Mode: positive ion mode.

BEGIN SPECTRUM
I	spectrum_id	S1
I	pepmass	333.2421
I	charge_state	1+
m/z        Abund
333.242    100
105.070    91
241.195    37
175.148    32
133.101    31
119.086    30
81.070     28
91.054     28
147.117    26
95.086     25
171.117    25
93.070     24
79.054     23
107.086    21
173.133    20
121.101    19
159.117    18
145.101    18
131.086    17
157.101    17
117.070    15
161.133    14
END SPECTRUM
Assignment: Peaks explained: 241.195 C18H25+, 175.148 C13H19+, 119.086 C9H11+, 105.070 C8H9+. Composition C21H33O3+; not identified further. RT = 9.8 min

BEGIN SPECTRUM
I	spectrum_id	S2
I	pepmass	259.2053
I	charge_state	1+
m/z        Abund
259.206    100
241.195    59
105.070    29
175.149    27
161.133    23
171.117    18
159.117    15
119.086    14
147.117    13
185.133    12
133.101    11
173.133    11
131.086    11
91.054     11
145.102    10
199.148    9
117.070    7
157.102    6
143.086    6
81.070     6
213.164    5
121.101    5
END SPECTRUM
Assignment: Peaks explained: 241.195 C18H25+, 105.070 C8H9+. Composition C18H27O+; not identified further. Class: Fatty Acyls. RT = 9.9 min

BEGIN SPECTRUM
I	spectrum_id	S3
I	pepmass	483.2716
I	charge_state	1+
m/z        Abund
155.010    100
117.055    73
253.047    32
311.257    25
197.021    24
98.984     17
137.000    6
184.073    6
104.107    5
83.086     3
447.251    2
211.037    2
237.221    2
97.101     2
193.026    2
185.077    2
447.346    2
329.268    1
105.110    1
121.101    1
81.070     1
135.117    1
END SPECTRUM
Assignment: Fragment formulas: 311.257 C19H35O3+, 253.047 C8H14O7P+, 155.010 C3H8O5P+, 117.055 C5H9O3+. Lipid LPG 16:1 (C22H43O9P, [M+H]+); chains and positions are not fixed. RT = 9.9 min

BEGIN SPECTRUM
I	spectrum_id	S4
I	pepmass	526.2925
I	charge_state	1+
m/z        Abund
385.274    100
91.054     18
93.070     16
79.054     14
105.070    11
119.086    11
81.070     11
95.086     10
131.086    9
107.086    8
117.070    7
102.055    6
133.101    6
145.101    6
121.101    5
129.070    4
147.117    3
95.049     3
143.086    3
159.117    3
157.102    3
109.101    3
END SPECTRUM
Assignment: Fragment formulas: 385.274 C25H37O3+, 119.086 C9H11+, 105.070 C8H9+, 93.070 C7H9+, 91.054 C7H7+, 79.054 C6H7+. [M+H]+ of LPE 22:6, C27H44NO7P (rule-based lipid annotation). RT = 9.9 min

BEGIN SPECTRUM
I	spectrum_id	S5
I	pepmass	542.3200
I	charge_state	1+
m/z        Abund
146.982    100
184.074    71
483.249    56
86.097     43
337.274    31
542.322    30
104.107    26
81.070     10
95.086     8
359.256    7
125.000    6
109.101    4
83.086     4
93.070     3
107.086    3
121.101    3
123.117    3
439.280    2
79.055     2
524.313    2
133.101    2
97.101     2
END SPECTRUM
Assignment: Peaks explained: 483.249 C23H41NaO7P+, 337.274 C21H37O3+, 146.982 C2H5NaO4P+, 86.097 C5H12N+. Ion C26H50NNaO7P+, likely [M+Na]+ of C26H50NO7P; structure open. RT = 9.9 min

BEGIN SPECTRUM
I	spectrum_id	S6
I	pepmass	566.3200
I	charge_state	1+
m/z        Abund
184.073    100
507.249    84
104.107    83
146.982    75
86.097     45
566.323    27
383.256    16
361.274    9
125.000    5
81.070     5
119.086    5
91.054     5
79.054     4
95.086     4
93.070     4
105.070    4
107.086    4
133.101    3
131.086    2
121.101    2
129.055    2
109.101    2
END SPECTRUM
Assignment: Peaks explained: 507.249 C25H41NaO7P+, 146.982 C2H5NaO4P+, 104.107 C5H14NO+, 86.097 C5H12N+. Composition C28H50NNaO7P+; not identified further. RT = 9.9 min

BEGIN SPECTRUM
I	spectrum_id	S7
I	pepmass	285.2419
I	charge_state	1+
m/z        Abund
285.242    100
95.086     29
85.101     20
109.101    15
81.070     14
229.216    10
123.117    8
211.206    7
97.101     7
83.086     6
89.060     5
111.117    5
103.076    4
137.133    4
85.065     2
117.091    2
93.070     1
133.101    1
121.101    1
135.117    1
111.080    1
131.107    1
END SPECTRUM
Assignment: Peaks explained: 229.216 C14H29O2+, 123.117 C9H15+, 109.101 C8H13+, 95.086 C7H11+, 85.101 C6H13+, 81.070 C6H9+. Composition C17H33O3+; not identified further. Possibly formed in the source. RT = 10.0 min

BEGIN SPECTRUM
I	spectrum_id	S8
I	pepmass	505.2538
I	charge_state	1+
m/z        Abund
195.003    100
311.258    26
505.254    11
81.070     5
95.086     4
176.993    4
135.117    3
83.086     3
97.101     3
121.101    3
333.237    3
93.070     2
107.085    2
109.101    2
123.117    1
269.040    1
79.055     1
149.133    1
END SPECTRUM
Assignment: Peaks explained: 311.258 C19H35O3+, 195.003 C3H9NaO6P+, 95.086 C7H11+, 81.070 C6H9+. Ion C22H43NaO9P+, likely [M+Na]+ of C22H43O9P; structure open. RT = 10.0 min

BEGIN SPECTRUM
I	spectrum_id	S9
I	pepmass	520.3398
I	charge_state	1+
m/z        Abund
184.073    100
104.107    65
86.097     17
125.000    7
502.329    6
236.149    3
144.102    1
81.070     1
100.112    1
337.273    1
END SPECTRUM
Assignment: Fragments: 184.073 C5H15NO4P+, 125.000 C2H6O4P+, 104.107 C5H14NO+, 86.097 C5H12N+. LPC 18:2, C26H50NO7P, [M+H]+; lysophosphatidylcholine by its class-specific fragments. The chain is known only by its carbons and double bonds. RT = 10.0 min

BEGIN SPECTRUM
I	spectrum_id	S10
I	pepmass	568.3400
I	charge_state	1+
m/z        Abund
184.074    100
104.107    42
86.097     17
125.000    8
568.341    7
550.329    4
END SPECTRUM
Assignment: Fragments: 184.074 C5H15NO4P+, 104.107 C5H14NO+, 86.097 C5H12N+. lysophosphatidylcholine; LPC 22:6; C30H50NO7P; [M+H]+. The chain is known only by its carbons and double bonds. RT = 10.0 min

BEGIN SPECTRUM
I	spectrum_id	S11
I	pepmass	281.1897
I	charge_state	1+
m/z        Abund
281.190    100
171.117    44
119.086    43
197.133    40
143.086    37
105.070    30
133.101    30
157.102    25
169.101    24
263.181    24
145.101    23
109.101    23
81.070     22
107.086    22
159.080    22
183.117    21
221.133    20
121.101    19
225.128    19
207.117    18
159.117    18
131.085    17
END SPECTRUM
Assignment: Assigned ions: 197.133 C15H17+, 171.117 C13H15+, 143.086 C11H11+, 119.086 C9H11+. Composition C20H25O+; not identified further. RT = 10.1 min

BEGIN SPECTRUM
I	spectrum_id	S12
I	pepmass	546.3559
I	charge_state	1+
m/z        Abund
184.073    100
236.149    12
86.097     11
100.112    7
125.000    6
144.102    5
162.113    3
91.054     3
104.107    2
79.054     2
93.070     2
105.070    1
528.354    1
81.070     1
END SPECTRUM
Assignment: Assigned ions: 184.073 C5H15NO4P+, 86.097 C5H12N+. LPC 20:3, C28H52NO7P, [M+H]+; lysophosphatidylcholine by its class-specific fragments. RT = 10.1 min

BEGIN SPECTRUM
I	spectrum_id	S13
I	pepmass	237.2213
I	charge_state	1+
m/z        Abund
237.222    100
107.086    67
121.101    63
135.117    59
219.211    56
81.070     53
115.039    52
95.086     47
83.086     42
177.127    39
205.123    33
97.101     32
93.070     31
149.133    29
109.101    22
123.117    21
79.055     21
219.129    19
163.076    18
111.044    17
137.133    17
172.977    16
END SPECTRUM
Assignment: Composition C16H29O+; not identified further. Possibly formed in the source. RT = 10.1 min

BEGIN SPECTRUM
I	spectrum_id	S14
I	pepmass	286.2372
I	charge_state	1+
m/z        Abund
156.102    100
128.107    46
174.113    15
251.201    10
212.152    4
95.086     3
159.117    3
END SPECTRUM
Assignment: Assigned ions: 251.201 C16H27O2+, 174.113 C8H16NO3+, 156.102 C8H14NO2+, 128.107 C7H14NO+. Ion C16H32NO3+, likely [M+H]+ of C16H31NO3; structure open. RT = 10.2 min

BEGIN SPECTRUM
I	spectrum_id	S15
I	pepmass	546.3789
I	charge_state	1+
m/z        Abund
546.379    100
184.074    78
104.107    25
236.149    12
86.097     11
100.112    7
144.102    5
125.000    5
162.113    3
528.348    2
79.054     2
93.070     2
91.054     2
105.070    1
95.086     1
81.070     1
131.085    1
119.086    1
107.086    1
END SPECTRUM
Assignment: Fragments: 236.149 C10H22NO5+, 144.102 C7H14NO2+, 100.112 C6H14N+. Level 3: LDGTS 22:6 | C32H51NO6 | [M+H]+. The chain is known only by its carbons and double bonds. RT = 10.2 min

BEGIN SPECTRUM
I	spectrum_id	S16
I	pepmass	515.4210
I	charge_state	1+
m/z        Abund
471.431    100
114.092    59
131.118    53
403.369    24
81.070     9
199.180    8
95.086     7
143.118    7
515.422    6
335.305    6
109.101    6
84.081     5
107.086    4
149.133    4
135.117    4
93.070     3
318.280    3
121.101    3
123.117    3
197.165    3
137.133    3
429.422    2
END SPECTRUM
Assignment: Main product ions: 471.431 C31H55N2O+, 114.092 C6H12NO+. Ion C32H55N2O3+, likely [M+H]+ of C32H54N2O3; structure open. RT = 10.2 min

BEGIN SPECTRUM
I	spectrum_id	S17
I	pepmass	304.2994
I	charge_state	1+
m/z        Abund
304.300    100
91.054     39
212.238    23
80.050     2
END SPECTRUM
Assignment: Main product ions: 212.238 C14H30N+, 91.054 C7H7+, 80.050 C5H6N+. Composition C21H38N+; not identified further. RT = 10.2 min

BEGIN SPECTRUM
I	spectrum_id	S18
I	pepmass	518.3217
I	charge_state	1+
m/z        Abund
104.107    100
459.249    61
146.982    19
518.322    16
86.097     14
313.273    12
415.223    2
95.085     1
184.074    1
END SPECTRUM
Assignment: Peaks explained: 459.249 C21H41NaO7P+, 146.982 C2H5NaO4P+, 104.107 C5H14NO+. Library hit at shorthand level: LPC 16:0 | C24H50NO7P | [M+Na]+. RT = 10.2 min

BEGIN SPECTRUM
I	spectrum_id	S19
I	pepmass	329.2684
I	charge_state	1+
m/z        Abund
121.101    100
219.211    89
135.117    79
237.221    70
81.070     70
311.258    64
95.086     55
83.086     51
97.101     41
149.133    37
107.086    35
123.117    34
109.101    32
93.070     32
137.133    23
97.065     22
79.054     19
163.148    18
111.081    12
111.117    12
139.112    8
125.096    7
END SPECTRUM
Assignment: Assigned ions: 219.211 C16H27+, 135.117 C10H15+. Composition C19H37O4+; not identified further. Class: Glycerolipids. RT = 10.2 min

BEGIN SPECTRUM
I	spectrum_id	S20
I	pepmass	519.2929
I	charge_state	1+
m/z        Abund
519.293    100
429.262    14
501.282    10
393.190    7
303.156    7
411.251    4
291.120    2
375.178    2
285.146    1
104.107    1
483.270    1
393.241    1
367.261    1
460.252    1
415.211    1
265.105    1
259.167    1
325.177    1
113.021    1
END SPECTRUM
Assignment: Fragment formulas: 501.282 C27H42NaO7+, 429.262 C24H38NaO5+, 411.251 C24H36NaO4+, 393.190 C19H30NaO7+, 303.156 C16H24NaO4+, 291.120 C14H20NaO5+. Ion C27H44NaO8+, likely [M+Na]+ of C27H44O8; structure open. RT = 10.3 min

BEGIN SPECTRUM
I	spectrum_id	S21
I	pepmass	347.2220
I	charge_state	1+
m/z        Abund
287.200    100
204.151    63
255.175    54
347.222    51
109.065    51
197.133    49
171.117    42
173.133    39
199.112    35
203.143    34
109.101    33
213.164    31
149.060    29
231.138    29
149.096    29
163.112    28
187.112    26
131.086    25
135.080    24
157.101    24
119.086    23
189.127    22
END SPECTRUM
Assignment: Main product ions: 287.200 C19H27O2+, 255.175 C18H23O+, 109.065 C7H9O+. Ion C21H31O4+, likely [M+H]+ of C21H30O4; structure open. RT = 10.3 min

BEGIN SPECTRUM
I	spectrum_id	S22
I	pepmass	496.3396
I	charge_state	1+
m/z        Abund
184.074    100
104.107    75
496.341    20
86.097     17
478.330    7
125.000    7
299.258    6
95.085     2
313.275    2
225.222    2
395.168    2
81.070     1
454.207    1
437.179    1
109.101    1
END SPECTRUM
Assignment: Main product ions: 184.074 C5H15NO4P+, 104.107 C5H14NO+, 86.097 C5H12N+. Level 3: LPC 16:0 | C24H50NO7P | [M+H]+. RT = 10.3 min

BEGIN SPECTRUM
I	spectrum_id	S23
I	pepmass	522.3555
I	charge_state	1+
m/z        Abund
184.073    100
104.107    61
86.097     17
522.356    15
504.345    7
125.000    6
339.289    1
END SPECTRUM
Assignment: Peaks explained: 504.345 C26H51NO6P+, 184.073 C5H15NO4P+, 104.107 C5H14NO+, 86.097 C5H12N+. Fragments are those of a lysophosphatidylcholine. Mass fits LPC 18:1, C26H52NO7P, as [M+H]+. RT = 10.4 min

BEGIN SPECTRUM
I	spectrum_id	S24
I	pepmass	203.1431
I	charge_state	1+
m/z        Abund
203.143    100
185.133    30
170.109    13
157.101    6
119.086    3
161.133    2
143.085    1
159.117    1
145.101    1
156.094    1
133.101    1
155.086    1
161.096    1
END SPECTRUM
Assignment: Peaks explained: 185.133 C14H17+, 157.101 C12H13+. Composition C14H19O+; not identified further. RT = 10.4 min

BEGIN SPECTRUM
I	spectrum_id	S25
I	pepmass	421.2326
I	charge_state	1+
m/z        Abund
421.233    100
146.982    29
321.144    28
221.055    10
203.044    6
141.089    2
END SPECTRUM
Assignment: Fragments: 321.144 C12H27NaO6P+, 221.055 C6H15NaO5P+, 203.044 C6H13NaO4P+, 146.982 C2H5NaO4P+. Ion C18H39NaO7P+, likely [M+Na]+ of C18H39O7P; structure open. RT = 10.4 min.
Ranked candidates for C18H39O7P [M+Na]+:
Tri(butoxyethyl)phosphate, CCCCOCCOP(=O)(OCCOCCCC)OCCOCCCC (0.17)
none of these (0.83)

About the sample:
Source given for the study: environmental samples
Acquired on: Q Exactive
Study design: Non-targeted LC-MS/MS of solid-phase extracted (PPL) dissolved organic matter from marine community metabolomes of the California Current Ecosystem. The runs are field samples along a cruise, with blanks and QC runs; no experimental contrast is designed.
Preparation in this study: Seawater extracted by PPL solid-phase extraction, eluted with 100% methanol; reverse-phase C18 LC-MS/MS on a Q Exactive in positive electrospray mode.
Sample: extract: PPL solid-phase extraction, methanol elution; material: seawater dissolved organic matter; latitude and longitude as deposited: 34.85 N, 121.58 W; method: C18 reverse phase, positive ESI, Q Exactive
Title: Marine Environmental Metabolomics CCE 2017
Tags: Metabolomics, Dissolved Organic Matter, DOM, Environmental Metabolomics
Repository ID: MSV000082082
